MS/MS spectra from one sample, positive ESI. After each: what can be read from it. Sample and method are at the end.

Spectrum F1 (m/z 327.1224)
207.0801	34	C15H11O+
212.0465	19	C13H8O3+•
225.0907	28	C15H13O2+
229.0496	23	C13H9O4+ (C6H10O lost)
235.0754	46	C16H11O2+ (C3H8O3 lost)
243.0653	19	C14H11O4+ (C5H8O lost)
244.0730	100	C14H12O4+•
253.0858	27	C16H13O3+ (C3H6O2 lost)
267.1015	28	C17H15O3+ (C2H4O2 lost)
286.0837	21	C16H14O5+•
ID: Ion formula C19H19O5+; adduct and structure open. (p = 0.97). Elutes at 342 s.

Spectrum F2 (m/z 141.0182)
51.0228	8	C4H3+ (C2H2O4 lost)
53.0020	17	C3HO+ (C3H4O3 lost)
57.9346	4
67.0176	6	C4H3O+ (C2H2O3 lost)
68.9968	13	C3HO2+ (C3H4O2 lost)
85.0280	2
95.0126	2
98.9611	2
113.0230	100	C5H5O3+ (CO lost)
141.0180	4	C6H5O4+ precursor
ID: Ion formula C6H5O4+; adduct and structure open. (p = 1.00). Elutes at 336 s.

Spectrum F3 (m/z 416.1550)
69.0332	30	C4H5O+
81.0333	42	C5H5O+
85.0282	100	C4H5O2+
87.0074	32	C3H3O3+
97.0282	58	C5H5O2+
99.0437	29	C5H7O2+
105.0180	32	C3H5O4+
109.0282	40	C6H5O2+
127.0386	62	C6H7O3+
159.0287	39	C6H7O5+
ID: C18H26NO10+; most likely C18H22O10 as [M+NH4]+. No structure assigned. (p = 0.96). Elutes at 358 s.

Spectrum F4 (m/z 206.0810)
55.9343	3
96.9962	1
117.0572	15	C8H7N+•
145.0523	100	C9H7NO+•
146.0599	1
162.0552	7	C9H8NO2+ (C2H4O lost)
173.0474	12	C10H7NO2+•
191.0580	5
206.0813	5	C11H12NO3+ precursor
ID: C11H12NO3+; most likely C11H11NO3 as [M+H]+. No structure assigned. (p = 0.97). Elutes at 382 s.
Ranked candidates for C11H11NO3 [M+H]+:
  Swietenidin B, COc1c(OC)c2ccccc2[nH]c1=O: 0.07
  7,8-dimethoxy-2H-isoquinolin-1-one, COc1ccc2cc[nH]c(=O)c2c1OC: 0.03
  other: 0.90

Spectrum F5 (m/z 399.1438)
119.0489	5	C8H7O+
137.0231	94	C7H5O3+
145.0645	5	C10H9O+
159.0440	4	C10H7O2+
161.0594	100	C10H9O2+
189.0544	51	C11H9O3+
189.0908	17	C12H13O2+
191.0700	18	C11H11O3+
217.0858	50	C13H13O3+
219.1016	7	C13H15O3+
ID: C22H23O7+; most likely C22H22O7 as [M+H]+. No structure assigned. (p = 0.84). Elutes at 381 s.

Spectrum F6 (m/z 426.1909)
87.0439	100	C4H7O2+
178.0500	5	C9H8NO3+
206.0812	13	C11H12NO3+
253.0732	7
254.0811	3
270.0762	7	C15H12NO4+
294.1126	89	C18H16NO3+
299.1152	20	C17H17NO4+•
340.1539	52	C20H22NO4+ (C4H6O2 lost)
426.1909	5	C24H28NO6+ precursor
ID: Tentative composition C24H28NO6+. (p = 0.54). Elutes at 381 s.

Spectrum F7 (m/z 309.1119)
203.0851	47	C16H11+
231.0803	45	C17H11O+ (C2H6O3 lost)
234.0672	30	C16H10O2+•
238.0984	21	C16H14O2+•
249.0907	100	C17H13O2+ (C2H4O2 lost)
266.0930	21	C17H14O3+•
268.0726	28	C16H12O4+•
277.0857	43	C18H13O3+ (CH4O lost)
279.0650	24	C17H11O4+ (C2H6 lost)
294.0885	59	C18H14O4+•
ID: Ion formula C19H17O4+; adduct and structure open. (p = 1.00). Elutes at 378 s.

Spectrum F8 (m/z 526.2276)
85.0281	13	C4H5O2+
123.0438	25	C7H7O2+
131.0492	20	C9H7O+
137.0596	14	C8H9O2+
147.0441	16	C9H7O2+
149.0597	100	C9H9O2+
191.0710	9
193.0858	10	C11H13O3+
283.0973	44
285.1125	7	C17H17O4+
ID: C25H36NO11+; most likely C25H32O11 as [M+NH4]+. No structure assigned. (p = 0.99). Elutes at 366 s.

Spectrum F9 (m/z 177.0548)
55.9343	34
72.9369	6
90.9475	6
95.0490	4
103.0540	100	C8H7+ (C2H2O3 lost)
116.9658	2
128.9509	3
130.9817	4
131.0490	26	C9H7O+ (CH2O2 lost)
149.0598	4
ID: Ion formula C10H9O3+; adduct and structure open. (p = 1.00). Elutes at 391 s.

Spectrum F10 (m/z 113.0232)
50.0153	10	C4H2+•
51.0231	100	C4H3+ (CH2O3 lost)
53.0024	96	C3HO+ (C2H4O2 lost)
53.9392	8
67.0181	17	C4H3O+ (CH2O2 lost)
68.9973	64	C3HO2+ (C2H4O lost)
69.0449	17
70.0653	10
71.9404	16
113.0239	54	C5H5O3+ precursor
ID: C5H5O3+; most likely C5H4O3 as [M+H]+. No structure assigned. (p = 0.96). Elutes at 339 s.
Ranked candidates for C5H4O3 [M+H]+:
  O=c1ccoc(O)c1 (in silico): 0.12
  other: 0.88

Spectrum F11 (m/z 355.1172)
113.9637	8
123.0437	100	C7H7O2+
135.0437	14	C8H7O2+
147.0438	10	C9H7O2+
161.0594	20	C10H9O2+
187.0386	11	C11H7O3+
207.0801	7	C15H11O+
217.0506	11
235.0753	21	C16H11O2+
263.0703	24	C17H11O3+ (C3H8O3 lost)
ID: Ion formula C20H19O6+; adduct and structure open. (p = 0.98). Elutes at 315 s.

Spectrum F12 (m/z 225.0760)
67.0538	4
95.0489	7	C6H7O+
100.1115	4
105.0331	10	C7H5O+
115.9485	4
123.0439	100	C7H7O2+
125.0237	3
133.0283	86	C8H5O2+ (C3H8O3 lost)
151.0389	66	C8H7O3+ (C3H6O2 lost)
179.0339	28	C9H7O4+ (C2H6O lost)
ID: C11H13O5+; most likely C11H12O5 as [M+H]+. No structure assigned. (p = 0.96). Elutes at 298 s.
Ranked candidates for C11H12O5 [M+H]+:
  CCOC(=O)C=Cc1cc(O)c(O)cc1O (in silico): 0.13
  ethyl 3-(2,3,4-trihydroxyphenyl)prop-2-enoate, CCOC(=O)C=Cc1ccc(O)c(O)c1O: 0.08
  ethyl 5,6-dihydroxy-2,3-dihydro-1-benzofuran-2-carboxylate, CCOC(=O)C1Cc2cc(O)c(O)cc2O1: 0.04
  other: 0.75

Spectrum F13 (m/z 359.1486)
123.0438	100	C7H7O2+
129.0696	8	C10H9+
137.0594	15	C8H9O2+
149.0591	12	C9H9O2+
157.0646	24	C11H9O+
161.0601	8	C10H9O2+
173.0596	7	C11H9O2+
175.0755	32	C11H11O2+
249.0912	8	C17H13O2+
277.0863	11
ID: Ion formula C20H23O6+; adduct and structure open. (p = 1.00). Elutes at 323 s.

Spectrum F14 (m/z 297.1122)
91.0540	3
103.0539	4
123.0438	100	C7H7O2+
131.0489	10	C9H7O+
135.0439	2
137.0596	16	C8H9O2+
143.0491	2
149.0596	19	C9H9O2+
161.0596	13	C10H9O2+
187.0755	6	C12H11O2+
ID: Ion formula C18H17O4+; adduct and structure open. (p = 1.00). Elutes at 346 s.

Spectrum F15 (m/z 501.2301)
123.0440	13	C7H7O2+
163.0392	9	C9H7O3+
164.0703	21
263.0708	8
281.0818	7
283.0977	5
309.0760	14
363.0899	100	C12H20NaO11+
363.1385	6
365.1055	76	C12H22NaO11+
ID: C22H38NaO11+; most likely C22H38O11 as [M+Na]+. No structure assigned. Another ion of the same compound would help confirm this. (p = 0.92). Elutes at 365 s.

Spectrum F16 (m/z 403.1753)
123.0439	64	C7H7O2+
131.0490	23	C9H7O+
149.0596	39	C9H9O2+
151.0388	27	C8H7O3+
163.0391	26	C9H7O3+
163.0753	19	C10H11O2+
167.0339	100	C8H7O4+
189.0545	33	C11H9O3+
265.0858	20
293.0810	22
ID: C22H27O7+; most likely C22H26O7 as [M+H]+. No structure assigned. (p = 0.93). Elutes at 388 s.

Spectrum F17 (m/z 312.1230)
188.0706	3
189.0785	4
215.0579	2
215.0945	4
216.0657	12	C12H10NO3+ (C6H8O lost)
226.0865	9	C14H12NO2+ (C4H6O2 lost)
242.0812	27	C14H12NO3+ (C4H6O lost)
243.0890	18	C14H13NO3+•
270.0765	3
271.0840	100	C15H13NO4+•
ID: Ion formula C18H18NO4+; adduct and structure open. (p = 1.00). Elutes at 367 s.

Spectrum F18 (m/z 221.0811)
55.0176	7	C3H3O+
91.0540	11	C7H7+
103.0539	100	C8H7+
107.0858	7	C8H11+
119.0491	8	C8H7O+
131.0489	72	C9H7O+ (C3H6O3 lost)
147.0441	13	C9H7O2+ (C3H6O2 lost)
149.0595	53	C9H9O2+ (C3H4O2 lost)
177.0550	10	C10H9O3+ (C2H4O lost)
179.1853	7
ID: Ion formula C12H13O4+; adduct and structure open. (p = 0.99). Elutes at 391 s.

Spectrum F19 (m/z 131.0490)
53.0384	2
71.9290	45
72.9368	16
77.0383	8	C6H5+ (C3H2O lost)
89.9396	7
90.9474	7
95.0488	38
102.0463	3
103.0539	100	C8H7+ (CO lost)
107.9501	10
ID: Ion formula C9H7O+; adduct and structure open. (p = 1.00). Elutes at 315 s.

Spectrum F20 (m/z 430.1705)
69.0332	30	C4H5O+
81.0332	30	C5H5O+
85.0281	100	C4H5O2+
87.0073	32	C3H3O3+
97.0280	48	C5H5O2+
99.0437	28	C5H7O2+
105.0179	27	C3H5O4+
109.0282	46	C6H5O2+
127.0387	48	C6H7O3+
159.0286	37	C6H7O5+
ID: C19H28NO10+; most likely C19H24O10 as [M+NH4]+. No structure assigned. (p = 0.95). Elutes at 379 s.
Ranked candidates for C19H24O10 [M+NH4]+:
  C=CCc1ccc(OC2OC(COC(=O)CC(=O)O)C(O)C(O)C2O)c(OC)c1: 0.26
  other: 0.74

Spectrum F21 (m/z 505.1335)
123.0438	10	C7H7O2+
135.0438	4
145.0282	4	C9H5O2+
147.0439	81	C9H7O2+
148.0515	2
149.0597	2
163.0388	100	C9H7O3+
187.0387	3
309.0764	5
321.1116	2
ID: C24H25O12+; most likely C24H24O12 as [M+H]+. No structure assigned. (p = 0.88). Elutes at 364 s.

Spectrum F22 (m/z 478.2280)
69.0332	23	C4H5O+
85.0281	65	C4H5O2+
87.0074	24	C3H3O3+
97.0283	20	C5H5O2+
105.0182	25	C3H5O4+
109.0283	27	C6H5O2+
127.0388	38	C6H7O3+
135.1168	100	C10H15+
177.1274	18	C12H17O+
195.1376	22	C12H19O2+
ID: C21H36NO11+; most likely C21H32O11 as [M+NH4]+. No structure assigned. (p = 0.99). Elutes at 369 s.
Ranked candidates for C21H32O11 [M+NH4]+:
  CCC=CCC1C(CC(=O)O)CCC1OC1OC(COC(=O)CC(=O)O)C(O)C(O)C1O (in silico): 0.12
  other: 0.88

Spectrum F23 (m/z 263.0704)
55.9342	43
91.0535	6
105.0332	100	C7H5O+
179.0859	19	C14H11+ (C3O3 lost)
189.0701	33	C15H9+ (C2H2O3 lost)
207.0811	8
217.0656	8
235.0756	64	C16H11O2+ (CO lost)
263.0692	7	C17H11O3+ precursor
ID: Ion formula C17H11O3+; adduct and structure open. (p = 0.98). Elutes at 341 s.
Ranked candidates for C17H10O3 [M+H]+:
  O=C1C=C(C(=O)c2ccccc2)c2ccccc2C1=O (in silico): 0.16
  7H-benzo[c]xanthene-5,6-dione, O=C1C(=O)c2ccccc2C2=C1Cc1ccccc1O2: 0.10
  spiro[3H-indene-2,2'-indene]-1,1',3'-trione, O=C1c2ccccc2CC12C(=O)c1ccccc1C2=O: 0.06
  5H-naphtho[3,2-c]isochromene-7,12-dione, O=C1C2=C(C(=O)c3ccccc31)c1ccccc1CO2: 0.06
  other: 0.62

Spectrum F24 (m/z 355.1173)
123.0439	64	C7H7O2+
131.0490	15	C9H7O+
135.0439	41	C8H7O2+
136.0518	26	C8H8O2+•
137.0596	13	C8H9O2+
147.0439	100	C9H7O2+
148.0518	80	C9H8O2+•
163.0389	65	C9H7O3+
165.0546	13	C9H9O3+
187.0389	16	C11H7O3+
ID: C20H19O6+; most likely C20H18O6 as [M+H]+. No structure assigned. (p = 0.79). Elutes at 364 s.

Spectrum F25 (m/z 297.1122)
91.0539	3
95.0491	2
103.0540	4	C8H7+
123.0438	100	C7H7O2+
131.0489	12	C9H7O+
137.0595	21	C8H9O2+
149.0596	21	C9H9O2+
161.0598	11	C10H9O2+
169.0638	3
187.0754	7	C12H11O2+
ID: Ion formula C18H17O4+; adduct and structure open. (p = 1.00). Elutes at 366 s.

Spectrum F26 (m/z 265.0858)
81.0695	6
166.0776	7
167.0853	11	C13H11+ (C4H2O3 lost)
190.0780	11	C15H10+•
191.0855	100	C15H11+ (C2H2O3 lost)
219.0806	45	C16H11O+ (CH2O2 lost)
222.0674	6
237.0909	13	C16H13O2+ (CO lost)
247.0755	10	C17H11O2+ (H2O lost)
250.0620	9
ID: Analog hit: Dihydrotanshinone i | Cc1cccc2c3c(ccc12)C1=C(C(=O)C3=O)C(C)CO1 | [M+H]+ | delta -14.0157 | -CH2. That gives C17H12O3 ([M+H]+). Treat the relationship as a lead only. Elutes at 344 s.

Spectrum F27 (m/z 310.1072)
65.0384	4
79.0541	7	C6H7+
91.0540	100	C7H7+
95.0489	15	C6H7O+
119.0491	86	C8H7O+
123.0440	6	C7H7O2+
132.0807	10	C9H10N+
147.0442	5	C9H7O2+
160.0754	7	C10H10NO+
250.0936	4
ID: Ion formula C18H16NO4+; adduct and structure open. (p = 0.98). Elutes at 332 s.

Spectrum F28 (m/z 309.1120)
203.0855	42	C16H11+
231.0806	37	C17H11O+ (C2H6O3 lost)
234.0677	33	C16H10O2+•
238.0990	47	C16H14O2+•
249.0910	100	C17H13O2+ (C2H4O2 lost)
251.0704	29	C16H11O3+ (C3H6O lost)
266.0939	29	C17H14O3+•
277.0863	42
279.0656	43
294.0891	80
ID: Ion formula C19H17O4+; adduct and structure open. (p = 1.00). Elutes at 342 s.

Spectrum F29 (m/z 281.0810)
131.0479	3
165.0690	6	C13H9+
179.0851	14	C14H11+
189.0694	18	C15H9+ (C2H4O4 lost)
207.0800	21	C15H11O+ (C2H2O3 lost)
217.0647	16	C16H9O+ (CH2O2 + H2O lost)
235.0754	100	C16H11O2+ (CH2O2 lost)
235.1024	3
263.0703	16	C17H11O3+ (H2O lost)
266.0576	9
ID: Ion formula C17H13O4+; adduct and structure open. (p = 1.00). Elutes at 317 s.

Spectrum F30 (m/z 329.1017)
91.0539	13	C7H7+
107.0488	28	C7H7O+
119.0489	34	C8H7O+
123.0438	39	C7H7O2+
131.0489	21	C9H7O+
133.0283	17	C8H5O2+
135.0439	38	C8H7O2+
136.0518	15	C8H8O2+•
147.0439	100	C9H7O2+
148.0518	56	C9H8O2+•
ID: Ion formula C18H17O6+; adduct and structure open. (p = 1.00). Elutes at 376 s.

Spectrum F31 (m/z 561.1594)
123.0438	11	C7H7O2+
135.0441	10	C8H7O2+
147.0437	100	C9H7O2+
148.0515	97	C9H8O2+•
149.0594	26	C9H9O2+
163.0387	73	C9H7O3+
165.0543	15	C9H9O3+
199.0383	12	C12H7O3+
291.0656	43
309.0760	49	C18H13O5+
ID: C27H29O13+; most likely C27H28O13 as [M+H]+. No structure assigned. (p = 0.77). Elutes at 374 s.

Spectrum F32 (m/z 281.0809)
165.0699	84	C13H9+
179.0855	44	C14H11+
184.0519	63	C12H8O2+•
193.0647	100	C14H9O+ (C3H4O3 lost)
207.0806	46	C15H11O+ (C2H2O3 lost)
211.0755	66	C14H11O2+ (C3H2O2 lost)
213.0548	43	C13H9O3+ (C4H4O lost)
235.0756	77	C16H11O2+ (CH2O2 lost)
253.0859	37	C16H13O3+ (CO lost)
281.0814	42	C17H13O4+ precursor
ID: Ion formula C17H13O4+; adduct and structure open. (p = 1.00). Elutes at 372 s.

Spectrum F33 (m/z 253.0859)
105.0332	4	C7H5O+
178.0783	2
179.0852	4
179.7868	2
184.0520	17	C12H8O2+•
197.0594	3
207.0806	3
212.0468	100	C13H8O3+•
225.0545	2
253.0860	79	C16H13O3+ precursor
ID: Ion formula C16H13O3+; adduct and structure open. (p = 1.00). Elutes at 335 s.

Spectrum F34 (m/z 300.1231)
91.0541	8	C7H7+
93.0695	14	C7H9+
95.0487	4
103.0539	12	C8H7+
107.0488	43	C7H7O+
121.0645	100	C8H9O+
162.0548	14	C9H8NO2+
176.0702	9	C10H10NO2+
262.3081	4
ID: C17H18NO4+; most likely C17H17NO4 as [M+H]+. No structure assigned. (p = 0.71). Elutes at 303 s.

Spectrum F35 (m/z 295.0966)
123.0438	24	C7H7O2+
157.0645	72	C11H9O+
185.0597	100	C12H9O2+
203.0855	47	C16H11+ (C2H4O4 lost)
221.0962	34	C16H13O+ (C2H2O3 lost)
226.0626	34	C14H10O3+•
231.0807	49	C17H11O+ (CH2O2 + H2O lost)
249.0910	42	C17H13O2+ (CH2O2 lost)
277.0861	24	C18H13O3+ (H2O lost)
295.0964	27	C18H15O4+ precursor
ID: Ion formula C18H15O4+; adduct and structure open. (p = 1.00). Elutes at 378 s.

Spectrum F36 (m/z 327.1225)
123.0436	16	C7H7O2+
191.0853	20	C15H11+
203.0850	25	C16H11+
219.0804	20	C16H11O+
221.0960	34	C16H13O+
235.0757	17	C16H11O2+ (C3H8O3 lost)
237.0908	22	C16H13O2+ (C3H6O3 lost)
249.0909	100	C17H13O2+ (C2H6O3 lost)
267.1016	22	C17H15O3+ (C2H4O2 lost)
277.0859	25	C18H13O3+ (CH6O2 lost)
ID: Ion formula C19H19O5+; adduct and structure open. (p = 0.93). Elutes at 378 s.

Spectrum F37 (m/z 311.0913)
123.0439	100	C7H7O2+
147.0441	25	C9H7O2+
149.0598	12	C9H9O2+
161.0596	16	C10H9O2+
163.0393	12	C9H7O3+
191.0859	12	C15H11+
207.0808	16	C15H11O+
214.0627	12	C13H10O3+•
219.0812	15
247.0759	12
ID: Ion formula C18H15O5+; adduct and structure open. (p = 1.00). Elutes at 389 s.

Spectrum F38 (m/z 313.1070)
91.0538	20	C7H7+
103.0538	100	C8H7+
119.0488	38	C8H7O+
123.0437	76	C7H7O2+
131.0488	82	C9H7O+
133.0281	40	C8H5O2+
135.0438	86	C8H7O2+
147.0438	86	C9H7O2+
163.0387	37	C9H7O3+
185.0595	20	C12H9O2+
ID: Ion formula C18H17O5+; adduct and structure open. (p = 1.00). Elutes at 328 s.

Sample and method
Species: Piper
Mass spectrometer: Orbitrap ID-X
Preparation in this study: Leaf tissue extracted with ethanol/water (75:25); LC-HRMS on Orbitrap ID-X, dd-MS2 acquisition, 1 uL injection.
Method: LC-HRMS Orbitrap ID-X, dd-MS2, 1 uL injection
Material: leaf
Extract: ethanol/water 75:25
Project: Piper Plants LC-HRMS Screening
MassIVE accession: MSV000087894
